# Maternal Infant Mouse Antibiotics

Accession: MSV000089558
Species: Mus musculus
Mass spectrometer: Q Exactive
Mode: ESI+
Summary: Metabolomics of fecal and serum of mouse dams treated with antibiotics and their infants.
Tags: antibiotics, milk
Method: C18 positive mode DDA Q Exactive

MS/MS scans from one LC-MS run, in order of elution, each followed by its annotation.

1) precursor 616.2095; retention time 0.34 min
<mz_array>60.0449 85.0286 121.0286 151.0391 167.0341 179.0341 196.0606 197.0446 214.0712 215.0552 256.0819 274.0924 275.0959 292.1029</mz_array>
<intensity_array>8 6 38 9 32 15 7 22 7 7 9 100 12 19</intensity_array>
<annotation>"C2H6NO+" "C4H5O2+" "C7H5O2+" "C8H7O3+" "C8H7O4+" "C9H7O4+" "C9H10NO4+" "C9H9O5+" "C9H12NO5+" "C9H11O6+" "C11H14NO6+" "C11H16NO7+" "" "C11H18NO8+"</annotation>
Interpretation: Ion formula C23H38NO18+; adduct and structure open. Estimated probability 0.99.

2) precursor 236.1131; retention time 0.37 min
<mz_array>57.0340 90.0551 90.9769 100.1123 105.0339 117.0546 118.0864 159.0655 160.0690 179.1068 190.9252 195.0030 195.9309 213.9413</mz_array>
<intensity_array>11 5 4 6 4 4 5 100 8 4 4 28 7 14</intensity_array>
<annotation>"C3H5O+" "C3H8NO2+" "" "C6H14N+" "" "" "C5H12NO2+" "C7H11O4+" "" "" "" "" "" ""</annotation>
Interpretation: Ion formula C9H18NO6+; adduct and structure open. Estimated probability 0.99.
Candidates for C9H14O6 [M+NH4]+, with the chance of each: triacetin, CC(=O)OCC(COC(C)=O)OC(C)=O 30%; something else 70%

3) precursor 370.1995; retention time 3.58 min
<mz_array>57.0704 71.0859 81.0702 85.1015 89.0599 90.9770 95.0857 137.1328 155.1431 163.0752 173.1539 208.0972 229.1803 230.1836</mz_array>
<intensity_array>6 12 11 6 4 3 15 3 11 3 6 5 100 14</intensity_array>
<annotation>"C4H9+" "C5H11+" "C6H9+" "C6H13+" "C4H9O2+" "" "C7H11+" "" "C10H19O+" "" "C10H21O2+" "" "C13H25O3+" ""</annotation>
Interpretation: Fragments are those of a lysophosphatidylethanolamine. Mass fits LPE 10:0, C15H32NO7P, as [M+H]+.

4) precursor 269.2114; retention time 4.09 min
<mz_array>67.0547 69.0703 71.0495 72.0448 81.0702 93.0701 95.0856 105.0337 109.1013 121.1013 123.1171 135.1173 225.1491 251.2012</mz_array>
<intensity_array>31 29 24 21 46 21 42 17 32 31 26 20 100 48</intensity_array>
<annotation>"C5H7+" "C5H9+" "C4H7O+" "" "C6H9+" "C7H9+" "C7H11+" "C7H5O+" "C8H13+" "C9H13+" "C9H15+" "C10H15+" "C13H21O3+" "C16H27O2+"</annotation>
Interpretation: Ion formula C16H29O3+; adduct and structure open. Estimated probability 0.96.

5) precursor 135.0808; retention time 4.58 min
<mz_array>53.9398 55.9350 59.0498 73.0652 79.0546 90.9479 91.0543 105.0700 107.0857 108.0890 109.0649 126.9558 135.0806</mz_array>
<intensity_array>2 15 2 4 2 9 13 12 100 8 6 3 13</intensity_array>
<annotation>"" "" "" "" "" "" "C7H7+" "C8H9+" "C8H11+" "" "C7H9O+" "" "C9H11O+ precursor"</annotation>
Interpretation: Ion formula C9H11O+; adduct and structure open. May be an in-source fragment. Estimated probability 1.00.

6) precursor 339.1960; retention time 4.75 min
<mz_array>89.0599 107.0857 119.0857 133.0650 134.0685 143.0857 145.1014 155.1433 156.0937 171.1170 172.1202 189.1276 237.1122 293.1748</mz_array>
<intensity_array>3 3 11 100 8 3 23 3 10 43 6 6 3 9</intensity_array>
<annotation>"" "" "C9H11+" "C9H9O+" "" "" "C11H13+" "" "C12H12+•" "C13H15+" "" "C13H17O+" "" ""</annotation>
Interpretation: Ion formula C22H27O3+; adduct and structure open. Estimated probability 1.00.

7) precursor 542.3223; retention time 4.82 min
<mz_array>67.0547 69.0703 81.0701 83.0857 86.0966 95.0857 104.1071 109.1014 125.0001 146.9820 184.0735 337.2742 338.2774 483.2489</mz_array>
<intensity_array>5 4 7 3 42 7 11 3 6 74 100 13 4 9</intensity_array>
<annotation>"C5H7+" "" "C6H9+" "" "C5H12N+" "C7H11+" "C5H14NO+" "" "" "C2H5NaO4P+" "" "C21H37O3+" "" "C23H41NaO7P+"</annotation>
Interpretation: Ion formula C26H50NNaO7P+; adduct and structure open. Estimated probability 0.98.

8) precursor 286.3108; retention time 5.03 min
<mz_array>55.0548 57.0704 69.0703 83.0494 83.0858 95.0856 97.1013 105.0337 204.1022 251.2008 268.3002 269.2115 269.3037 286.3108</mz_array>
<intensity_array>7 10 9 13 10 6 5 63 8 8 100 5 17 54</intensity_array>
<annotation>"C4H7+" "C4H9+" "C5H9+" "" "C6H11+" "C7H11+" "C7H13+" "" "" "" "C18H38N+" "" "" "C18H40NO+ precursor"</annotation>
Interpretation: Ion C18H40NO+, likely [M+H]+ of C18H39NO; structure open. Estimated probability 0.87.
Candidates for C18H39NO [M+H]+, with the chance of each: 18-aminooctadecan-7-ol, CCCCCCC(O)CCCCCCCCCCCN 6%; something else 94%

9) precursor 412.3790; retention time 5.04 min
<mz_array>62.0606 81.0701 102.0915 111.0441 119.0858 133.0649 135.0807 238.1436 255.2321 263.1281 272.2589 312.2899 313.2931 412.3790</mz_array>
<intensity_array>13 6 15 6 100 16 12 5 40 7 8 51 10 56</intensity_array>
<annotation>"C2H8NO+" "C6H9+" "C5H12NO+" "C6H7O2+" "C9H11+" "C9H9O+" "C9H11O+" "" "C16H31O2+" "" "C16H34NO2+" "C19H38NO2+" "" "C25H50NO3+ precursor"</annotation>
Interpretation: Ion C25H50NO3+, likely [M+H]+ of C25H49NO3; structure open. Estimated probability 0.80.
Candidates for C25H49NO3 [M+H]+, with the chance of each: CCCCCCCCCCCCCC(=O)OCCN1C(C)(C)CC(O)CC1(C)C (in silico) 15%; something else 85%

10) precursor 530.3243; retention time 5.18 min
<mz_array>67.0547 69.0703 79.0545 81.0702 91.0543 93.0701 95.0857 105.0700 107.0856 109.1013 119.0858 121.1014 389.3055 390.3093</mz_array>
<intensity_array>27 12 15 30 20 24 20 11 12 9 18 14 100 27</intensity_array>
<annotation>"C5H7+" "C5H9+" "C6H7+" "C6H9+" "C7H7+" "C7H9+" "C7H11+" "C8H9+" "C8H11+" "C8H13+" "C9H11+" "C9H13+" "C25H41O3+" ""</annotation>
Interpretation: LPE 22:4, C27H48NO7P, [M+H]+; lysophosphatidylethanolamine by its class-specific fragments.

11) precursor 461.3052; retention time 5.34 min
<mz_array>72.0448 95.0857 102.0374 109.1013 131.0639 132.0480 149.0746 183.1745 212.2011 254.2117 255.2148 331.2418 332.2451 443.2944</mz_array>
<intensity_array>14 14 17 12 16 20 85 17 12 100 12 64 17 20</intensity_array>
<annotation>"C3H6NO+" "C7H11+" "C4H8NS+" "C8H13+" "C5H11N2S+" "C5H10NOS+" "C5H13N2OS+" "C12H23O+" "C13H26NO+" "C15H28NO2+" "" "C17H35N2O2S+" "" "C23H43N2O4S+"</annotation>
Interpretation: Ion C23H45N2O5S+, likely [M+H]+ of C23H44N2O5S; structure open. Likely class: Fatty Acyls. Estimated probability 0.98.
Candidates for C23H44N2O5S [M+H]+, with the chance of each: CCCCCCCCCCCC(=O)N(CCC(=O)NCCS)C(=O)C(O)C(C)(C)CO 24%; CCCCCCCCCCCC(=O)SCCNC(=O)CCNC(=O)C(O)C(C)(C)CO (in silico) 7%; something else 69%

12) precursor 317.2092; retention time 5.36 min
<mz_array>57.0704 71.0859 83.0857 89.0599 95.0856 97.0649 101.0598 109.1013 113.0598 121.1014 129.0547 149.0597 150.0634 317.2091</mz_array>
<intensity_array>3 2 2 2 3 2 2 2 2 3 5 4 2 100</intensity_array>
<annotation>"C4H9+" "C5H11+" "C6H11+" "" "C7H11+" "C6H9O+" "C5H9O2+" "C8H13+" "C6H9O2+" "C9H13+" "C6H9O3+" "C9H9O2+" "" "C18H30NaO3+ precursor"</annotation>
Interpretation: Ion formula C18H30NaO3+; adduct and structure open. This ion alone may not settle the call. Estimated probability 0.97.

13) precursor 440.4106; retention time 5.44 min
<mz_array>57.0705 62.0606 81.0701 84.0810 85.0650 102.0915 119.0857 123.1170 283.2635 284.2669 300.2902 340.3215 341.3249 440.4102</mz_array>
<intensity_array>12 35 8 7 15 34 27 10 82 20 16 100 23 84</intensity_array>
<annotation>"C4H9+" "C2H8NO+" "C6H9+" "C5H10N+" "C5H9O+" "C5H12NO+" "C9H11+" "C9H15+" "C18H35O2+" "" "C18H38NO2+" "C21H42NO2+" "" "C27H54NO3+ precursor"</annotation>
Interpretation: Ion C27H54NO3+, likely [M+H]+ of C27H53NO3; structure open. Estimated probability 0.95.
Candidates for C27H53NO3 [M+H]+, with the chance of each: CCCCCCCCCCCCCCCC(=O)OCCN1C(C)(C)CC(O)CC1(C)C (in silico) 20%; something else 80%

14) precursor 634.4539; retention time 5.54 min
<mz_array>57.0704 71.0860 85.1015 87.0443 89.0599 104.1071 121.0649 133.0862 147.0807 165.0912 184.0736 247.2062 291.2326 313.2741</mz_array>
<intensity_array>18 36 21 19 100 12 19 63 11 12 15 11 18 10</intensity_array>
<annotation>"C4H9+" "C5H11+" "C6H13+" "C4H7O2+" "C4H9O2+" "" "C8H9O+" "C6H13O3+" "C10H11O+" "C10H13O2+" "C9H12O4+•" "C17H27O+" "C19H31O2+" "C19H37O3+"</annotation>
Interpretation: Ion formula C33H64NO10+; adduct and structure open. Estimated probability 1.00.

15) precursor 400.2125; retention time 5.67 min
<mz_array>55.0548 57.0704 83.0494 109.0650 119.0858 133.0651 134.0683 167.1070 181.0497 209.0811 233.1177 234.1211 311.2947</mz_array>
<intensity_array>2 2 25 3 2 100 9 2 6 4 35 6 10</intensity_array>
<annotation>"" "" "C5H7O+" "" "" "C9H9O+" "" "" "C9H9O4+" "C11H13O4+" "C14H17O3+" "" ""</annotation>
Interpretation: Ion C23H30NO5+, likely [M+NH4]+ of C23H26O5; structure open. Estimated probability 0.91.

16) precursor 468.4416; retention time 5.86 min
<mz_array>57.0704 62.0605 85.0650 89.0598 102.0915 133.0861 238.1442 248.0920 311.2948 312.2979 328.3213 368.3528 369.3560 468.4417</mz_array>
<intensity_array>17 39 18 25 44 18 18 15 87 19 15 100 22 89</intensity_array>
<annotation>"C4H9+" "C2H8NO+" "C5H9O+" "" "C5H12NO+" "" "" "" "C20H39O2+" "" "C20H42NO2+" "C23H46NO2+" "" "C29H58NO3+ precursor"</annotation>
Interpretation: Ion C29H58NO3+, likely [M+H]+ of C29H57NO3; structure open. Estimated probability 0.94.
Candidates for C29H57NO3 [M+H]+, with the chance of each: CCCCCCCCCCCCCCCCCC(=O)OCCN1C(C)(C)CC(O)CC1(C)C 49%; something else 51%

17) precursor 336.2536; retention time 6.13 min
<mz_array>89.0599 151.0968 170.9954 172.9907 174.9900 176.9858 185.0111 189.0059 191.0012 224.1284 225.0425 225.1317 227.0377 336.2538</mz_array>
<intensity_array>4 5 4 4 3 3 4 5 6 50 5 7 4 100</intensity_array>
<annotation>"" "" "" "" "" "" "" "" "" "C12H18NO3+" "" "" "" "C20H34NO3+ precursor"</annotation>
Interpretation: Ion formula C20H34NO3+; adduct and structure open. Estimated probability 0.94.

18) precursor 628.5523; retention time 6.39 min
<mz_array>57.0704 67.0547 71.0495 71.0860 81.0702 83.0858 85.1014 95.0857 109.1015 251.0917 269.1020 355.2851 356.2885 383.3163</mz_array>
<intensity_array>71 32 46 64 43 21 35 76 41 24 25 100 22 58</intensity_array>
<annotation>"C4H9+" "C5H7+" "C4H7O+" "C5H11+" "C6H9+" "C6H11+" "C6H13+" "C7H11+" "C8H13+" "" "" "C21H39O4+" "" "C23H43O4+"</annotation>
Interpretation: Best ion formula, uncertain: C37H74NO6+.

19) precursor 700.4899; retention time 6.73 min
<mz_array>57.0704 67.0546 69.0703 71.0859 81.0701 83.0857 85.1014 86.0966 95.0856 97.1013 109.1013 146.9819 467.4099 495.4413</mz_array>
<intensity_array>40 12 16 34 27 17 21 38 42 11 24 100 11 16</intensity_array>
<annotation>"C4H9+" "C5H7+" "C5H9+" "C5H11+" "C6H9+" "C6H11+" "C6H13+" "C5H12N+" "C7H11+" "C7H13+" "C8H13+" "C2H5NaO4P+" "" "C31H59O4+"</annotation>
Interpretation: [M+Na]+ of C36H72NO8P. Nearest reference: PC 28:0; the fit is partial.

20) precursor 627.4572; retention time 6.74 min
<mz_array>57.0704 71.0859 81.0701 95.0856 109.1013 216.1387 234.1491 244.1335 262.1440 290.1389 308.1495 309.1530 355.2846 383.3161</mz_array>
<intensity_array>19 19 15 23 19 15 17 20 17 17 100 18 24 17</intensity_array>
<annotation>"C4H9+" "C5H11+" "C6H9+" "C7H11+" "C8H13+" "C14H18NO+" "C14H20NO2+" "C15H18NO2+" "C15H20NO3+" "C16H20NO4+" "C16H22NO5+" "" "C21H39O4+" "C23H43O4+"</annotation>
Interpretation: Ion C34H63N2O8+, likely [M+NH4]+ of C34H59NO8; structure open. Estimated probability 0.91.

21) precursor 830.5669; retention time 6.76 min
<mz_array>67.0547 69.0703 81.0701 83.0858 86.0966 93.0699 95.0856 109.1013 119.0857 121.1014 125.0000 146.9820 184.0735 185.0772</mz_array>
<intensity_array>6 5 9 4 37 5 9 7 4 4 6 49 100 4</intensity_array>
<annotation>"C5H7+" "C5H9+" "C6H9+" "C6H11+" "C5H12N+" "C7H9+" "C7H11+" "C8H13+" "" "C9H13+" "" "C2H5NaO4P+" "" ""</annotation>
Interpretation: Ion formula C46H82NNaO8P+; adduct and structure open. Estimated probability 0.92.

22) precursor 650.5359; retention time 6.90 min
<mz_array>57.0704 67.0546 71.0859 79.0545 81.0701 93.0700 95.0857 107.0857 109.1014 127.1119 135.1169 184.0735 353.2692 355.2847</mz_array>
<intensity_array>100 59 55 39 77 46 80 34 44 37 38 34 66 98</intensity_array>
<annotation>"C4H9+" "C5H7+" "C5H11+" "C6H7+" "C6H9+" "C7H9+" "C7H11+" "C8H11+" "C8H13+" "C8H15O+" "C10H15+" "" "C21H37O4+" "C21H39O4+"</annotation>
Interpretation: triacylglycerol; TG 36:3; C39H68O6; [M+NH4]+.

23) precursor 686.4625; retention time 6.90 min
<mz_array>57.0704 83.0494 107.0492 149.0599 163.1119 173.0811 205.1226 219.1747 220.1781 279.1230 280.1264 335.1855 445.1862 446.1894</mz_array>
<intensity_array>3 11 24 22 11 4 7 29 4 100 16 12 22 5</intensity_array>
<annotation>"" "C5H7O+" "C7H7O+" "C9H9O2+" "C11H15O+" "C8H13O4+" "C13H17O2+" "C15H23O+" "" "C15H19O5+" "" "C19H27O5+" "C24H29O8+" ""</annotation>
Interpretation: Ion C40H64NO8+, likely [M+NH4]+ of C40H60O8; structure open. Estimated probability 0.94.
Candidates for C40H60O8 [M+NH4]+, with the chance of each: CC(C)(C)c1cc(CCC(=O)OCC2(COC(=O)CCc3cc(C(C)(C)C)c(O)c(C(C)(C)C)c3)COCOC2)cc(C(C)(C)C)c1O (in silico) 19%; CC(COC=O)(COC(=O)CCc1cc(C(C)(C)C)c(O)c(C(C)(C)C)c1)COC(=O)CCc1cc(C(C)(C)C)c(O)c(C(C)(C)C)c1 5%; something else 76%

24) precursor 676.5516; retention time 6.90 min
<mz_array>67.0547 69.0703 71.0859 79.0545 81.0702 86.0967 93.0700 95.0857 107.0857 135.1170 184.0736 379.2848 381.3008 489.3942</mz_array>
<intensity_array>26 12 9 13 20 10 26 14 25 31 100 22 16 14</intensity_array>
<annotation>"C5H7+" "C5H9+" "C5H11+" "C6H7+" "C6H9+" "" "C7H9+" "C7H11+" "C8H11+" "C10H15+" "C9H12O4+•" "C23H39O4+" "C23H41O4+" "C31H53O4+"</annotation>
Interpretation: Formula only (level 4): ion C41H74NO6+; adduct uncertain.

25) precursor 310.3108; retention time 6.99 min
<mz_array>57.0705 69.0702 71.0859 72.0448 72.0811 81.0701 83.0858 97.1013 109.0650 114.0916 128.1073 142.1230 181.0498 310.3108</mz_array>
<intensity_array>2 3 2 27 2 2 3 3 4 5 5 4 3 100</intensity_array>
<annotation>"C4H9+" "C5H9+" "C5H11+" "C3H6NO+" "C4H10N+" "C6H9+" "C6H11+" "C7H13+" "C7H9O+" "C6H12NO+" "C7H14NO+" "C8H16NO+" "" "C20H40NO+ precursor"</annotation>
Interpretation: Ion formula C20H40NO+; adduct and structure open. Estimated probability 1.00.

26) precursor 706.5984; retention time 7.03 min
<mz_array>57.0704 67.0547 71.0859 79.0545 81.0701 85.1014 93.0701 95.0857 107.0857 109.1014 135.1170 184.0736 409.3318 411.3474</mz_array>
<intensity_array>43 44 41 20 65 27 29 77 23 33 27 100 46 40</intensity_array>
<annotation>"C4H9+" "C5H7+" "C5H11+" "C6H7+" "C6H9+" "C6H13+" "C7H9+" "C7H11+" "C8H11+" "C8H13+" "C10H15+" "C9H12O4+•" "C25H45O4+" "C25H47O4+"</annotation>
Interpretation: The ion is best explained as C43H80NO6+.

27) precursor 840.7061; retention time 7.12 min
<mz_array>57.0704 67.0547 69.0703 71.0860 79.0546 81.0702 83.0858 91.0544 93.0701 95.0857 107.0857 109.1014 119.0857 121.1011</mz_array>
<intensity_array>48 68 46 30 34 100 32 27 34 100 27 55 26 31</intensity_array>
<annotation>"C4H9+" "C5H7+" "C5H9+" "C5H11+" "C6H7+" "C6H9+" "C6H11+" "C7H7+" "C7H9+" "C7H11+" "C8H11+" "C8H13+" "C9H11+" "C9H13+"</annotation>
Interpretation: Ion C53H94NO6+, likely [M+NH4]+ of C53H90O6; structure open. Estimated probability 0.93.

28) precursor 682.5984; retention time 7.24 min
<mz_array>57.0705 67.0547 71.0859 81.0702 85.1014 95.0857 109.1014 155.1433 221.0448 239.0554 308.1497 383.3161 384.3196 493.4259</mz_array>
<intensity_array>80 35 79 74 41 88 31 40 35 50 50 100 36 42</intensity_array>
<annotation>"C4H9+" "C5H7+" "C5H11+" "C6H9+" "C6H13+" "C7H11+" "C8H13+" "C10H19O+" "" "" "" "C23H43O4+" "" "C31H57O4+"</annotation>
Interpretation: Ion formula C41H80NO6+; adduct and structure open. Likely class: Glycerolipids. Estimated probability 0.98.

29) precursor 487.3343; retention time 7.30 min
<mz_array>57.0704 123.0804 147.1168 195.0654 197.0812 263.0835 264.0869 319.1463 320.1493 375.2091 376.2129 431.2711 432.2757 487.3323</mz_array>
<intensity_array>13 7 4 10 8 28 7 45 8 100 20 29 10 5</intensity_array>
<annotation>"C4H9+" "" "C11H15+" "" "" "C14H16O3P+" "" "C18H24O3P+" "" "C22H32O3P+" "" "C26H40O3P+" "" "C30H48O3P+ precursor"</annotation>
Interpretation: Ion C30H48O3P+, likely [M+H]+ of C30H47O3P; structure open. Estimated probability 0.93.
Candidates for C30H47O3P [M+H]+, with the chance of each: CCP(=O)(Oc1ccc(C(C)(C)C)cc1C(C)(C)C)Oc1ccc(C(C)(C)C)cc1C(C)(C)C (in silico) 8%; bis(2,4-ditert-butyl-6-methylphenyl) hydrogen phosphite, Cc1cc(C(C)(C)C)cc(C(C)(C)C)c1OP(O)Oc1c(C)cc(C(C)(C)C)cc1C(C)(C)C 6%; bis(2,4-ditert-butylphenyl) ethyl phosphite, CCOP(Oc1ccc(C(C)(C)C)cc1C(C)(C)C)Oc1ccc(C(C)(C)C)cc1C(C)(C)C 4%; bis(2,6-ditert-butyl-4-methylphenyl) hydrogen phosphite, Cc1cc(C(C)(C)C)c(OP(O)Oc2c(C(C)(C)C)cc(C)cc2C(C)(C)C)c(C(C)(C)C)c1 4%; something else 78%

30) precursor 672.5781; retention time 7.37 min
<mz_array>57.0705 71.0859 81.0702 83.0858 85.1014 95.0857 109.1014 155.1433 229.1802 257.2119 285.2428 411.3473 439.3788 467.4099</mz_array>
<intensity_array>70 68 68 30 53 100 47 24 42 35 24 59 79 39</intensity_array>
<annotation>"C4H9+" "C5H11+" "C6H9+" "C6H11+" "C6H13+" "C7H11+" "C8H13+" "C10H19O+" "C13H25O3+" "C15H29O3+" "C17H33O3+" "C25H47O4+" "C27H51O4+" "C29H55O4+"</annotation>
Interpretation: Ion formula C39H78NO7+; adduct and structure open. Estimated probability 0.92.

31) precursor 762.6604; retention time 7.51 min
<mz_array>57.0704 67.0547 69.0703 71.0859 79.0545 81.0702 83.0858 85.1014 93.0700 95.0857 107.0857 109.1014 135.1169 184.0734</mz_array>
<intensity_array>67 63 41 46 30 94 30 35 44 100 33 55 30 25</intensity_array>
<annotation>"C4H9+" "C5H7+" "C5H9+" "C5H11+" "C6H7+" "C6H9+" "C6H11+" "C6H13+" "C7H9+" "C7H11+" "C8H11+" "C8H13+" "C10H15+" "C9H12O4+•"</annotation>
Interpretation: Ion C47H88NO6+, likely [M+NH4]+ of C47H84O6; structure open. Estimated probability 0.96.

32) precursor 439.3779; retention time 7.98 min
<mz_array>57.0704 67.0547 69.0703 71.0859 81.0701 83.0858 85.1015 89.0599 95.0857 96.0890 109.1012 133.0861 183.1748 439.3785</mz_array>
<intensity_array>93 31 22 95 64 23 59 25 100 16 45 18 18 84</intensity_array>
<annotation>"C4H9+" "C5H7+" "C5H9+" "C5H11+" "C6H9+" "C6H11+" "C6H13+" "" "C7H11+" "" "C8H13+" "" "C12H23O+" "C27H51O4+ precursor"</annotation>
Interpretation: Ion formula C27H51O4+; adduct and structure open. Likely class: Glycerolipids. May be an in-source fragment. Estimated probability 0.98.

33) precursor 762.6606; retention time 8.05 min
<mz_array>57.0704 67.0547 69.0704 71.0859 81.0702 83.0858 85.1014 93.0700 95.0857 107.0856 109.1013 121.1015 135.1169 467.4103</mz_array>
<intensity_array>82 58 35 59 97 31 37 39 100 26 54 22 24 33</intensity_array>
<annotation>"C4H9+" "C5H7+" "C5H9+" "C5H11+" "C6H9+" "C6H11+" "C6H13+" "C7H9+" "C7H11+" "C8H11+" "C8H13+" "C9H13+" "C10H15+" "C29H55O4+"</annotation>
Interpretation: Ion C47H88NO6+, likely [M+NH4]+ of C47H84O6; structure open. Estimated probability 0.98.
